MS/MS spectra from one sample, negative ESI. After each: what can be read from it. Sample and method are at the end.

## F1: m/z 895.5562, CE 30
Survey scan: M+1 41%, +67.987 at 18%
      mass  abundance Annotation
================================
   71.9427          6
   78.9590          8     O3P-
   89.9302          6
  140.0125          8
  181.9559          5
  190.1775          6
  196.0377         31
  239.2380         12 C16H31O-
  372.9484          6
  406.3923          7
  436.2820        100
  505.6933          7
  525.2416          6
  541.0068          7
  564.4004          7 C27H60NNaO7P-
ID: Ion formula C42H86N2NaO12P2-; adduct and structure open. Another ion of the same compound would help confirm this. Elutes at 415 s.

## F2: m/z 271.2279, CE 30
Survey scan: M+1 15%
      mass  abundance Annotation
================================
   59.0135        100  C2H3O2-
   61.9879          4
   99.0086          5
  193.8320          3
  271.2276         54 precursor
ID: Tentative composition C16H31O3-. Likely class: Fatty Acyls. Elutes at 427 s.

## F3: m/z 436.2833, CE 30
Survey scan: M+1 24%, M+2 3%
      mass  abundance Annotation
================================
   78.9590         51     O3P-
  122.0011          2
  140.0117         33 C2H7NO4P-
  152.9957          4 C3H6O5P-
  196.0379         47 C5H11NO5P-
  237.2229          2
  239.2379         38 C16H31O- (C5H12NO5P lost)
  375.2300          7 C19H36O5P- (C2H7NO lost)
  436.2834        100 precursor
ID: Ion formula C21H43NO6P-; adduct and structure open. Elutes at 420 s.

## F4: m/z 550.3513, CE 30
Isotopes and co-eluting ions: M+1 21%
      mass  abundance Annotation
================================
   58.0823          3
   78.9589         31     O3P-
  152.9959          4 C3H6O5P-
  168.0429          8 C4H11NO4P-
  224.0695         24 C7H15NO5P-
  240.7275          3
  265.2541          6 C18H33O-
  340.6751          4
  401.2983          4
  471.3908          4
  490.3298        100 C25H49NO6P- (C2H4O2 lost)
ID: Ion formula C27H53NO8P-; adduct and structure open. Likely class: Glycerophospholipids. Elutes at 403 s.

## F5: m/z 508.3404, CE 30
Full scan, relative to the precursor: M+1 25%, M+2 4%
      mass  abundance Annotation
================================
   78.9589          4     O3P-
  224.0693          9 C7H15NO5P-
  283.2643        100 C18H35O2-
  508.3408         20 precursor
ID: Ion formula C25H51NO7P-; adduct and structure open. Likely class: Glycerophospholipids. Elutes at 454 s.

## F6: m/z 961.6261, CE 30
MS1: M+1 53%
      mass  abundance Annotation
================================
  196.0380         11 C5H11NO5P-
  283.2642        100 C18H35O2-
  480.3091         38 C23H47NO7P-
ID: Ion formula C46H95N2O14P2-; adduct and structure open. Elutes at 475 s.

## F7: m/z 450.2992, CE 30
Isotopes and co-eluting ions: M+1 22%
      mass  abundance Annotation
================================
   78.9590         53     O3P-
  139.0894          5
  140.0122         41 C2H7NO4P-
  186.9432          4
  196.0380         60 C5H11NO5P-
  253.2537         45 C17H33O- (C5H12NO5P lost)
  450.3004        100 precursor
ID: Ion formula C22H45NO6P-; adduct and structure open. Likely class: Glycerophospholipids. Elutes at 458 s.

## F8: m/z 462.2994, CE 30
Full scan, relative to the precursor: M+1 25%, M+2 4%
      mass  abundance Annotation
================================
   78.9590         48     O3P-
  122.0012          2
  140.0118         34 C2H7NO4P-
  152.9958          4 C3H6O5P-
  196.0380         48 C5H11NO5P-
  265.2536         24 C18H33O- (C5H12NO5P lost)
  401.2458          6 C21H38O5P- (C2H7NO lost)
  462.2993        100 precursor
ID: Ion formula C23H45NO6P-; adduct and structure open. Likely class: Glycerophospholipids. Elutes at 429 s.

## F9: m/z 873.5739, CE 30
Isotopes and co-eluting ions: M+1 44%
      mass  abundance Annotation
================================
   78.9589         14     O3P-
  140.0117         16 C2H7NO4P-
  196.0383         21 C5H11NO5P-
  239.2369         20
  436.2835        100 C21H43NO6P-
ID: Ion formula C42H87N2O12P2-; adduct and structure open. Likely class: Glycerophospholipids. Elutes at 414 s.

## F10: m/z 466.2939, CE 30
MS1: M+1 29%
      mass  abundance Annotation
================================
  196.0381         12 C5H11NO5P-
  269.2485        100 C17H33O2- (C5H12NO5P lost)
  466.2954         17 precursor
ID: Level 3: LPE 17:0 | C22H46NO7P | [M-H]-. Elutes at 420 s.

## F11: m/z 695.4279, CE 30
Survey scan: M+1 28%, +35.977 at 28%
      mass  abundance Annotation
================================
   59.0135         10  C2H3O2-
   72.0083          4 C2H2NO2-
  138.0407          4 C3H8NO5-
  226.8170          5
  260.1954          5
  277.1808        100 C17H25O3-
  417.2388         29 C23H33N2O5-
  547.5606          6
ID: Ion formula C40H59N2O8-; adduct and structure open. Elutes at 400 s.

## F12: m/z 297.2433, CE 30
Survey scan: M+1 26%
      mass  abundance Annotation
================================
   59.0135        100  C2H3O2-
  297.2437         54 precursor
ID: Ion formula C18H33O3-; adduct and structure open. Possibly formed in the source. Elutes at 453 s.

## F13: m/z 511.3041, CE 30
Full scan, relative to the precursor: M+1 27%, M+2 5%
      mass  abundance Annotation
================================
  152.9958         16 C3H6O5P-
  227.0325          3
  283.2642        100 C18H35O2-
  511.3038         30 precursor
ID: Lipid: LPG 18:0 (C24H49O9P, [M-H]-). Elutes at 421 s.

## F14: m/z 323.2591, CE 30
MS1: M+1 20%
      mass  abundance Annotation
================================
   59.0135        100  C2H3O2-
   82.0670          4
  257.9203          5
  323.2601         46 precursor
ID: Ion formula C20H35O3-; adduct and structure open. Elutes at 461 s.

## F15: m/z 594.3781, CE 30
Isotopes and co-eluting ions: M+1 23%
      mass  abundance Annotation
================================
  224.0691          5 C7H15NO5P-
  309.2799        100 C20H37O2-
  534.3550         28 C27H53NO7P- (C2H4O2 lost)
ID: Lipid: LPC 20:1 (C28H56NO7P, [M+HCOO]-). Elutes at 452 s.

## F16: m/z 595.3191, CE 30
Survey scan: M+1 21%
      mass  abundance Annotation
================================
   61.9879         20
   78.9590        100     O3P-
   96.9695         29   H2O4P-
  103.8795          3
  118.1044          4
  143.9723          3
  330.2252          5
  357.0886         40 C11H22N2O7PS-
  411.9659          4
  489.4572          5
  595.3191         56 precursor
ID: Ion formula C27H52N2O8PS-; adduct and structure open. Elutes at 400 s.

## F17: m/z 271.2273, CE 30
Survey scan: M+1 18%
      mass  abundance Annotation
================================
   59.0133         19  C2H3O2-
   61.9878          4
   99.0084          5
  123.8812          4
  212.7844          4
  225.2220         68 C15H29O- (CH2O2 lost)
  271.2278        100 precursor
ID: Ion formula C16H31O3-; adduct and structure open. Likely class: Fatty Acyls. Elutes at 452 s.

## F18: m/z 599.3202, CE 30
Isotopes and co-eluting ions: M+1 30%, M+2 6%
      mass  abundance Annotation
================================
   78.9590         12     O3P-
   96.9695          4   H2O4P-
  152.9958         50 C3H6O5P-
  241.0118         40 C6H10O8P-
  283.2643        100 C18H35O2-
  315.0484         16 C9H16O10P-
  419.2580          6
  599.3203         86 precursor
ID: Lipid: LPI 18:0 (C27H53O12P, [M-H]-). Elutes at 404 s.

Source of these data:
Acquired on: Thermo Q Exactive Orbitrap
Study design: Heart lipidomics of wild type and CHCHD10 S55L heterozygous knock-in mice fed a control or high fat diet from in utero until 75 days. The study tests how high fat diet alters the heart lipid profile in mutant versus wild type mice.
Method: negative mode
Run type: pooled QC
Sample metadata: treatment: High Fat Diet; genotype: WT; material: Heart
Study: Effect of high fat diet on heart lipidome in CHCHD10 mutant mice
